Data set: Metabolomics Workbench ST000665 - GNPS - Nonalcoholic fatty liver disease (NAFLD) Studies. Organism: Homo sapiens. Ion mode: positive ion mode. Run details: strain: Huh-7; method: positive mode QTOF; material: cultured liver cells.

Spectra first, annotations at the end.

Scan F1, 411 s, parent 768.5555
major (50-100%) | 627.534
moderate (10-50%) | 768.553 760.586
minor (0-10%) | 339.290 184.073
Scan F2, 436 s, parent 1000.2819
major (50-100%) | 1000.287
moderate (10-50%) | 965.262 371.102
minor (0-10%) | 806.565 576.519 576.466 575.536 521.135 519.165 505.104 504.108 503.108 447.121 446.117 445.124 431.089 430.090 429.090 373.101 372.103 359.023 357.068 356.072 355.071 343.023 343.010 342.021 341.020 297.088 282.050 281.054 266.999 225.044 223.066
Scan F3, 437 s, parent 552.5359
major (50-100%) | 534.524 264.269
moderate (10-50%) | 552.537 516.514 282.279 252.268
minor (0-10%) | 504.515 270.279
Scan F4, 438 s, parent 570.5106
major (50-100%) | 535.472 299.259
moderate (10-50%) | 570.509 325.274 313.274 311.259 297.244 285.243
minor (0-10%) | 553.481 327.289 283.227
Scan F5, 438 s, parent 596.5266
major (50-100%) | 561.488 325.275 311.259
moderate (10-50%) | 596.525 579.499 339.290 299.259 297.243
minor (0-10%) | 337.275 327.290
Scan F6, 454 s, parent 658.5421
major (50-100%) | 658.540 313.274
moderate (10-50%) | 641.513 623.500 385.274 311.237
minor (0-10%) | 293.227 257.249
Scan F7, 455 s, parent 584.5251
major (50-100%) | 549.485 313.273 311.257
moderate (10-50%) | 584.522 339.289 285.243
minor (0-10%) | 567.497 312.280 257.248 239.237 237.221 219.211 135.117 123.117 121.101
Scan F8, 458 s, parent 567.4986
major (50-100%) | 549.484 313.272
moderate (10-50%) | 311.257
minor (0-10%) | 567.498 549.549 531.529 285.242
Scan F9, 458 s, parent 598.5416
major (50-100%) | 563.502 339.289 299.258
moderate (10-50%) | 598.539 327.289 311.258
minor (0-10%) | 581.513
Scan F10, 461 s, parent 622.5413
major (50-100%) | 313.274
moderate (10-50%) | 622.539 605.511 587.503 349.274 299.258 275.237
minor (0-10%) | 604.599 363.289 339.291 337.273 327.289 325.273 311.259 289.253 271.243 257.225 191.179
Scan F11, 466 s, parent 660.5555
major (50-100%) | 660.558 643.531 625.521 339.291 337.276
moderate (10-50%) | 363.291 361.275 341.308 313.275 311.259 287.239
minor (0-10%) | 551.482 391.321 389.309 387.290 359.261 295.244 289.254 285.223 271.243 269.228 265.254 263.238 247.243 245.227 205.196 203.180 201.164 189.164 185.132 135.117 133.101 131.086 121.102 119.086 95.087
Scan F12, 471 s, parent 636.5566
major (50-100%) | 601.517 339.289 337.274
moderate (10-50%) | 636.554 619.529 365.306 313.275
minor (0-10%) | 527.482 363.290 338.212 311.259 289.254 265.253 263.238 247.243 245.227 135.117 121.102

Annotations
F1 (768.5555): Composition C43H79NO8P+; not identified further.
Peaks: 339.290 C21H39O3+; 627.534 C41H71O4+; 768.553 precursor
F2 (1000.2819): Not annotated.
F3 (552.5359): Cer 18:1;O2/17:0, C35H69NO3, [M+H]+; ceramide by its class-specific fragments.
Peaks: 252.268 C17H34N+; 264.269 C18H34N+; 282.279 C18H36NO+; 504.515 C34H66NO+ (CH4O2 lost); 516.514 C35H66NO+ (2 H2O lost); 534.524 C35H68NO2+ (H2O lost); 552.537 precursor
F4 (570.5106): Lipid: DG 31:1 (C34H64O5, [M+NH4]+).
Peaks: 285.243 C17H33O3+; 297.244 C18H33O3+; 299.259 C18H35O3+; 311.259 C19H35O3+; 313.274 C19H37O3+; 325.274 C20H37O3+; 327.289 C20H39O3+; 535.472 C34H63O4+ (H2O + NH3 lost); 553.481 C34H65O5+ (NH3 lost); 570.509 precursor
F5 (596.5266): [M+NH4]+ of DG 16:1_17:1, C36H66O5 (rule-based lipid annotation).
Peaks: 297.243 C18H33O3+; 299.259 C18H35O3+; 311.259 C19H35O3+; 325.275 C20H37O3+; 337.275 C21H37O3+; 339.290 C21H39O3+; 561.488 C36H65O4+ (H2O + NH3 lost); 579.499 C36H67O5+ (NH3 lost); 596.525 precursor
F6 (658.5421): DG 16:0_22:6, C41H68O5, [M+NH4]+; diacylglycerol by its class-specific fragments. Double-bond positions are not determined.
Peaks: 293.227 C22H29+; 311.237 C22H31O+; 313.274 C19H37O3+; 385.274 C25H37O3+; 641.513 C41H69O5+ (NH3 lost); 658.540 precursor
F7 (584.5251): Fragments are those of a diacylglycerol. Mass fits DG 16:0_16:1, C35H66O5, as [M+NH4]+.
Peaks: 219.211 C16H27+; 237.221 C16H29O+; 239.237 C16H31O+; 257.248 C16H33O2+; 285.243 C17H33O3+; 311.257 C19H35O3+; 313.273 C19H37O3+; 339.289 C21H39O3+; 567.497 C35H67O5+ (NH3 lost); 584.522 precursor
F8 (567.4986): Ion C35H67O5+, likely [M+H]+ of C35H66O5; structure open.
Peaks: 311.257 C19H35O3+; 313.272 C19H37O3+; 567.498 precursor
F9 (598.5416): diacylglycerol; DG 33:1; C36H68O5; [M+NH4]+.
Peaks: 299.258 C18H35O3+; 311.258 C19H35O3+; 327.289 C20H39O3+; 339.289 C21H39O3+; 563.502 C36H67O4+ (H2O + NH3 lost); 581.513 C36H69O5+ (NH3 lost); 598.539 precursor
F10 (622.5413): [M+NH4]+ of DG 35:3, C38H68O5 (rule-based lipid annotation).
Peaks: 257.225 C19H29+; 275.237 C19H31O+; 289.253 C20H33O+; 299.258 C18H35O3+; 313.274 C19H37O3+; 325.273 C20H37O3+; 349.274 C22H37O3+; 363.289 C23H39O3+; 587.503 C38H67O4+ (H2O + NH3 lost); 622.539 precursor
F11 (660.5555): DG 38:5, C41H70O5, [M+NH4]+; diacylglycerol by its class-specific fragments.
Peaks: 203.180 C15H23+; 245.227 C18H29+; 269.228 C20H29+; 271.243 C20H31+; 287.239 C20H31O+; 289.254 C20H33O+; 311.259 C19H35O3+; 313.275 C19H37O3+; 337.276 C21H37O3+; 339.291 C21H39O3+; 341.308 C21H41O3+; 361.275 C23H37O3+; 363.291 C23H39O3+; 387.290 C25H39O3+; 625.521 C41H69O4+ (H2O + NH3 lost); 643.531 C41H71O5+ (NH3 lost); 660.558 precursor
F12 (636.5566): Lipid: DG 18:1_18:2 (C39H70O5, [M+NH4]+). Double-bond positions are not determined.
Peaks: 245.227 C18H29+; 263.238 C18H31O+; 265.253 C18H33O+; 311.259 C19H35O3+; 313.275 C19H37O3+; 337.274 C21H37O3+; 339.289 C21H39O3+; 363.290 C23H39O3+; 365.306 C23H41O3+; 601.517 C39H69O4+ (H2O + NH3 lost); 619.529 C39H71O5+ (NH3 lost); 636.554 precursor
